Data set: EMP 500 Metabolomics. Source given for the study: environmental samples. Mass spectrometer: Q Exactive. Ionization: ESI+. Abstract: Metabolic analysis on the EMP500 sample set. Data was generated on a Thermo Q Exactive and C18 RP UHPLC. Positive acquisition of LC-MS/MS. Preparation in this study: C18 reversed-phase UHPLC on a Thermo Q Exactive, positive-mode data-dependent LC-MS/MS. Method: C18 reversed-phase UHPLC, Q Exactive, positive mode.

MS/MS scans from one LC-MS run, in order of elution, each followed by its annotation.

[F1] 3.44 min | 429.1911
{"mz": [69.034, 83.049, 105.070, 107.086, 111.044, 119.086, 120.089, 129.055, 133.065, 135.080, 147.065], "int": [18, 5, 4, 5, 4, 100, 4, 6, 19, 8, 9], "assignment": ["C4H5O+", "C5H7O+", "C8H9+", "C8H11+", "C6H7O2+", "C9H11+", "", "C6H9O3+", "C9H9O+", "C9H11O+", "C6H11O4+"]}
What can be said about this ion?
Ion formula C24H29O7+; adduct and structure open. Estimated probability 0.94.

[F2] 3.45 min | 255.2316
{"mz": [55.055, 67.055, 69.070, 81.070, 83.086, 95.086, 97.101, 107.086, 109.101, 121.101, 123.117, 135.117, 149.133, 195.138], "int": [15, 49, 20, 100, 27, 83, 21, 17, 41, 33, 32, 24, 15, 33], "assignment": ["C4H7+", "C5H7+", "C5H9+", "C6H9+", "C6H11+", "C7H11+", "C7H13+", "C8H11+", "C8H13+", "C9H13+", "C9H15+", "C10H15+", "", ""]}
Identity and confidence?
Ion formula C16H31O2+; adduct and structure open. Estimated probability 1.00.

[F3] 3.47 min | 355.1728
{"mz": [141.052, 237.110, 238.113, 241.105, 355.173], "int": [5, 47, 2, 27, 100], "assignment": ["C5H10NaO3+", "C11H18NaO4+", "", "C10H18NaO5+", "C16H28NaO7+ precursor"]}
Best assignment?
C16H28NaO7+; most likely C16H28O7 as [M+Na]+. No structure assigned. Estimated probability 0.97.
Ranked candidates for C16H28O7 [M+Na]+: COC(=O)C(OC(=O)C(OC(=O)C(O)C(C)C)C(C)C)C(C)C 0.09; CCCCC(O)C(=O)OC(=O)C(CCC)OC(=O)C(O)C(C)C 0.03; something else 0.88

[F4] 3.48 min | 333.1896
{"mz": [55.055, 73.065, 83.049, 101.060, 115.075, 133.086], "int": [31, 16, 63, 55, 100, 9], "assignment": ["C4H7+", "C4H9O+", "C5H7O+", "C5H9O2+", "C6H11O2+", "C6H13O3+"]}
Identity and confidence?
C16H29O7+; most likely C16H28O7 as [M+H]+. No structure assigned. Likely class: Fatty Acyls. Estimated probability 0.99.

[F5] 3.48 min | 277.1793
{"mz": [81.070, 95.086, 107.085, 109.065, 111.044, 121.101, 135.117, 137.060, 147.117, 161.096, 203.180, 231.174, 249.186, 277.179], "int": [12, 6, 5, 6, 13, 6, 5, 100, 6, 6, 6, 7, 4, 9], "assignment": ["C6H9+", "C7H11+", "C8H11+", "C7H9O+", "C6H7O2+", "C9H13+", "C10H15+", "C8H9O2+", "C11H15+", "C11H13O+", "C15H23+ loss of C2H2O3", "C16H23O+ loss of CH2O2", "C16H25O2+ loss of CO", "C17H25O3+ precursor"]}
What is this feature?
Ion formula C17H25O3+; adduct and structure open. Estimated probability 1.00.

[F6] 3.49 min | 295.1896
{"mz": [81.070, 95.086, 109.101, 111.044, 121.101, 135.117, 137.060, 147.117, 161.096, 203.180, 231.175, 249.185, 277.180, 295.190], "int": [13, 9, 8, 15, 8, 6, 100, 7, 7, 9, 11, 11, 37, 14], "assignment": ["C6H9+", "C7H11+", "C8H13+", "C6H7O2+", "C9H13+", "C10H15+", "C8H9O2+", "C11H15+", "C11H13O+", "C15H23+ loss of C2H4O4", "C16H23O+ loss of CH2O2 + H2O", "C16H25O2+ loss of CH2O2", "C17H25O3+ loss of H2O", "C17H27O4+ precursor"]}
Identity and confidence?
Ion formula C17H27O4+; adduct and structure open. Estimated probability 0.99.

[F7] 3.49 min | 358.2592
{"mz": [67.055, 69.070, 81.070, 93.070, 95.086, 105.070, 107.086, 109.101, 119.086, 121.102, 133.101, 161.096, 189.091, 277.180], "int": [9, 10, 15, 12, 17, 9, 14, 100, 9, 12, 20, 13, 13, 14], "assignment": ["C5H7+", "C5H9+", "C6H9+", "C7H9+", "C7H11+", "C8H9+", "C8H11+", "C8H13+", "C9H11+", "C9H13+", "C10H13+", "C11H13O+", "C12H13O2+", "C17H25O3+ loss of C2H11NO2"]}
Identity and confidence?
C19H36NO5+; most likely C19H32O5 as [M+NH4]+. No structure assigned. Estimated probability 0.92.
Ranked candidates for C19H32O5 [M+NH4]+: manadoperoxide B, CCC=C(C)C=CCCCC1(OC)CC(C)C(CC(=O)OC)OO1 0.07; CCOC1C(C)CC(C)C(=O)C=CC(C)(O)C(CC)OC(=O)C1C 0.06; CCOC1OCC2(C)CC(C)(C)C3C(OC(C)=O)CC(C)C1C32O 0.06; something else 0.81

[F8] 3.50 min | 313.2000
{"mz": [67.055, 69.034, 81.070, 93.070, 95.086, 109.101, 111.044, 113.096, 121.101, 123.117, 129.054, 135.117, 137.060, 277.180], "int": [27, 43, 49, 36, 62, 42, 30, 29, 42, 28, 28, 26, 100, 67], "assignment": ["C5H7+", "C4H5O+", "C6H9+", "C7H9+", "C7H11+", "C8H13+", "C6H7O2+", "C7H13O+", "C9H13+", "C9H15+", "C6H9O3+", "C10H15+", "C8H9O2+", "C17H25O3+ loss of 2 H2O"]}
What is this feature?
Tentative composition C17H29O5+. Estimated probability 0.80.
